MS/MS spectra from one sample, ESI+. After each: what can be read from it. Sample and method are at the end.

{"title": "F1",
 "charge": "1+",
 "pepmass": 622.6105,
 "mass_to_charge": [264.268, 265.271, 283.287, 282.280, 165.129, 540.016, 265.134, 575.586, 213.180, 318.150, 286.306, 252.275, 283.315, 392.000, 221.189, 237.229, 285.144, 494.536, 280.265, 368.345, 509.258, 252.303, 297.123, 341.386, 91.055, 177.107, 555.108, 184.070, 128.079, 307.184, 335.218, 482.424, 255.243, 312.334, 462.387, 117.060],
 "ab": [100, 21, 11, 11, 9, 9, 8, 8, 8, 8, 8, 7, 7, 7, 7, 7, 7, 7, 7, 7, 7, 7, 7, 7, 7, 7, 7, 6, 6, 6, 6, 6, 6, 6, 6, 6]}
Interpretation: Head-group and chain ions give ceramide: Cer 18:1;O2/22:0, C40H79NO3, [M+H]+. Retention time: 576 s.
Peak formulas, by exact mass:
- 221.189 C15H25O+
- 264.268 C18H34N+
- 280.265 C18H34NO+
- 282.280 C18H36NO+

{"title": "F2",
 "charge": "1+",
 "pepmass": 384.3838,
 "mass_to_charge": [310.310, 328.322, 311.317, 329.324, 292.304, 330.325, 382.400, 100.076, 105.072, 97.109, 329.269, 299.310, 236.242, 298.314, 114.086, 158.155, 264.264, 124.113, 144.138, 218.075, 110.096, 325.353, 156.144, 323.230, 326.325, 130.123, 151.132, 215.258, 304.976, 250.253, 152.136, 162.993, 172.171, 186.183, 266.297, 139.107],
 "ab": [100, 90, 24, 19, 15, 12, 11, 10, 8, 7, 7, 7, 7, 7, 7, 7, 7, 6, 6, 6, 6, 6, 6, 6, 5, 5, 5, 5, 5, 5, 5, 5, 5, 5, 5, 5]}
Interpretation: The ion is C24H50NO2+. (p = 0.94). Retention time: 596 s.
Peak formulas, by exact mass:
- 100.076 C5H10NO+
- 110.096 C7H12N+
- 130.123 C7H16NO+
- 144.138 C8H18NO+
- 310.310 C20H40NO+
- 328.322 C20H42NO2+

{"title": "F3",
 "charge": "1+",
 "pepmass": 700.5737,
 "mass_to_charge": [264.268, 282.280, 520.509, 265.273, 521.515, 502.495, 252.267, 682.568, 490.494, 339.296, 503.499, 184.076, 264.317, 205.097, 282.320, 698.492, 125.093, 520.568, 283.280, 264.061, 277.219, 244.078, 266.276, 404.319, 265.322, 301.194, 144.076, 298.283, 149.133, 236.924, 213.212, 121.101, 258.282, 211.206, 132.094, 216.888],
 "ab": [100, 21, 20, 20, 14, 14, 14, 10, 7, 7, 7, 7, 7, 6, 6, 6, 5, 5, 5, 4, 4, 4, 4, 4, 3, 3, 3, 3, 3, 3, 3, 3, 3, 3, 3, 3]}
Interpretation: Head-group and chain ions give hexosylceramide: HexCer 18:1;O2/16:0, C40H77NO8, [M+H]+. Retention time: 596 s.
Peak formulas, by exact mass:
- 252.267 C17H34N+
- 264.268 C18H34N+
- 282.280 C18H36NO+
- 502.495 C34H64NO+
- 520.509 C34H66NO2+

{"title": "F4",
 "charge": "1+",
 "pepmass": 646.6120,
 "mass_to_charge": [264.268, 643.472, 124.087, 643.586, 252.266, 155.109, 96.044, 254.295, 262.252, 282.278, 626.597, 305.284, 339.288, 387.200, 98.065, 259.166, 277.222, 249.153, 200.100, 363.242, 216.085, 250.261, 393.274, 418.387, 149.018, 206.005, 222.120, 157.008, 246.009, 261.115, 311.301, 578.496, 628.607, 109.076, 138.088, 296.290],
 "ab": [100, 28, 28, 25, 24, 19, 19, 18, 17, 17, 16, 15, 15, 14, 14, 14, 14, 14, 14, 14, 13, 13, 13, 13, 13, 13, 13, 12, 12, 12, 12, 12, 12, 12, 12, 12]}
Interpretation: ceramide; Cer 18:1;O2/24:2; C42H79NO3; [M+H]+. Double-bond positions are not determined. Retention time: 618 s.
Peak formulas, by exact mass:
- 96.044 C5H6NO+
- 262.252 C18H32N+
- 264.268 C18H34N+
- 282.278 C18H36NO+
- 305.284 C21H37O+
- 339.288 C21H39O3+

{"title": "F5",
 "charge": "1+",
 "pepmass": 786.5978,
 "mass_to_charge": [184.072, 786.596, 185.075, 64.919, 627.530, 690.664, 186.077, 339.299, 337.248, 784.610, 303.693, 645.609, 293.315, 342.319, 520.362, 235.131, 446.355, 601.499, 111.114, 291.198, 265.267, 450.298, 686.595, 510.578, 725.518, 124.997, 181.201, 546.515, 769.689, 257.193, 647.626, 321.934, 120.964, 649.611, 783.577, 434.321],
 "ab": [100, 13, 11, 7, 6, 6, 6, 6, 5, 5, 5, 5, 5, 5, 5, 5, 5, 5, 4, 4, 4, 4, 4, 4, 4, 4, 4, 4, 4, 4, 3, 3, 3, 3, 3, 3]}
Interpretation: phosphatidylcholine; PC 36:2; C44H84NO8P; [M+H]+. Sum composition; the individual chains are not resolved. Retention time: 638 s.
Peak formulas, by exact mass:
- 184.072 C5H15NO4P+
- 337.248 C17H38O4P+
- 627.530 C41H71O4+
- 786.596 precursor

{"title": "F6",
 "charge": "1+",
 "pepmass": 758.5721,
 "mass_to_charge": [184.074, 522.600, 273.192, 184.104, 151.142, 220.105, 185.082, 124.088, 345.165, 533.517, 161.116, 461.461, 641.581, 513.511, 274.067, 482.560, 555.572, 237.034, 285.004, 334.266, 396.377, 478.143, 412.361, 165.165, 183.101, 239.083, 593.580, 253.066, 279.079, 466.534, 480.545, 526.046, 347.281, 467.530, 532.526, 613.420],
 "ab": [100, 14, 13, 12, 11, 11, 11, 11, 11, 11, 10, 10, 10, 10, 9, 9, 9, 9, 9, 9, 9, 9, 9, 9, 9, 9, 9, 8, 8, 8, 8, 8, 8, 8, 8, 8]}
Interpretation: phosphatidylcholine; PC 34:2; C42H80NO8P; [M+H]+. Retention time: 642 s.
Peak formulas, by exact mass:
- 183.101 C10H15O3+
- 239.083 C12H16O3P+
- 274.067 C7H17NO8P+
- 347.281 C19H39O5+
- 466.534 C32H68N+
- 555.572 C36H75O3+
- 613.420 C34H62O7P+

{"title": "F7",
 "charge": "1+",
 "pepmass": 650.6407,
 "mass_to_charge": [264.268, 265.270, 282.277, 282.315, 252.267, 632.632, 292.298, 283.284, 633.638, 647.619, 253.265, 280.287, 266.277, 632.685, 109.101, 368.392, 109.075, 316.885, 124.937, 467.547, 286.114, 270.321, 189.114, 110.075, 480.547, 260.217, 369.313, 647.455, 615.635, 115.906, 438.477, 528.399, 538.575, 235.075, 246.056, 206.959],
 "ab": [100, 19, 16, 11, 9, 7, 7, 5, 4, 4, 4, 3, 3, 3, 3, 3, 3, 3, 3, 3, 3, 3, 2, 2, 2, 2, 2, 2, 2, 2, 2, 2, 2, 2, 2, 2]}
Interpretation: Head-group and chain ions give ceramide: Cer 18:1;O2/24:0, C42H83NO3, [M+H]+. Retention time: 686 s.
Peak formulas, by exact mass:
- 252.267 C17H34N+
- 264.268 C18H34N+
- 282.277 C18H36NO+
- 282.315 C19H40N+
- 292.298 C20H38N+
- 632.632 C42H82NO2+

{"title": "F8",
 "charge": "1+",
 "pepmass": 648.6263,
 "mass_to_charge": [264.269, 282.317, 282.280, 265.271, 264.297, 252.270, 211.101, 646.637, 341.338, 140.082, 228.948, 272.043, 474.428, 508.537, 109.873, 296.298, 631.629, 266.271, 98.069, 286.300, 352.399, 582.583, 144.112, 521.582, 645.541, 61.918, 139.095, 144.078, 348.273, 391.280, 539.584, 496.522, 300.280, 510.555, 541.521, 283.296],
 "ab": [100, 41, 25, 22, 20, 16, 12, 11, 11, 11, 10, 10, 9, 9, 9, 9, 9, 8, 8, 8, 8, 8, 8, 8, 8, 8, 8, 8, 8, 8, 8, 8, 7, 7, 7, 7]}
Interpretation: Cer 18:1;O2/24:1, C42H81NO3, [M+H]+; ceramide by its class-specific fragments. Retention time: 769 s.
Peak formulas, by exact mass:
- 264.269 C18H34N+
- 282.280 C18H36NO+
- 582.583 C37H76NO3+

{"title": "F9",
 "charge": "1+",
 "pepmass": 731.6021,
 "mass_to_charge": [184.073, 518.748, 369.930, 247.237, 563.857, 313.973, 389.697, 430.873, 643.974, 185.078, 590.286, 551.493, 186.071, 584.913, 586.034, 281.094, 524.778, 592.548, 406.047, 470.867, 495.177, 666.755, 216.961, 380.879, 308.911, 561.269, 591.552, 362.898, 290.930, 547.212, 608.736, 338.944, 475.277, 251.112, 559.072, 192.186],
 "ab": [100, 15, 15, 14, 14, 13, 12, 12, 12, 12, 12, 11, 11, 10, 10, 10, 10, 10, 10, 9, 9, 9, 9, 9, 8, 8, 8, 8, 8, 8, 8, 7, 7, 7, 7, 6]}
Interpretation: sphingomyelin; SM 36:1;O2; C41H83N2O6P; [M+H]+. Sum composition; the individual chains are not resolved. Retention time: 805 s.
Peak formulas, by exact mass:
- 184.073 C5H15NO4P+
- 247.237 C13H31N2O2+

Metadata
Species named by the depositors: Pseudomonas aeruginosa group
Instrument: maXis
Material: sputum culture in artificial CF medium
Health: cystic fibrosis
Setting: pH 7
Data set: WinCF pH Experiments
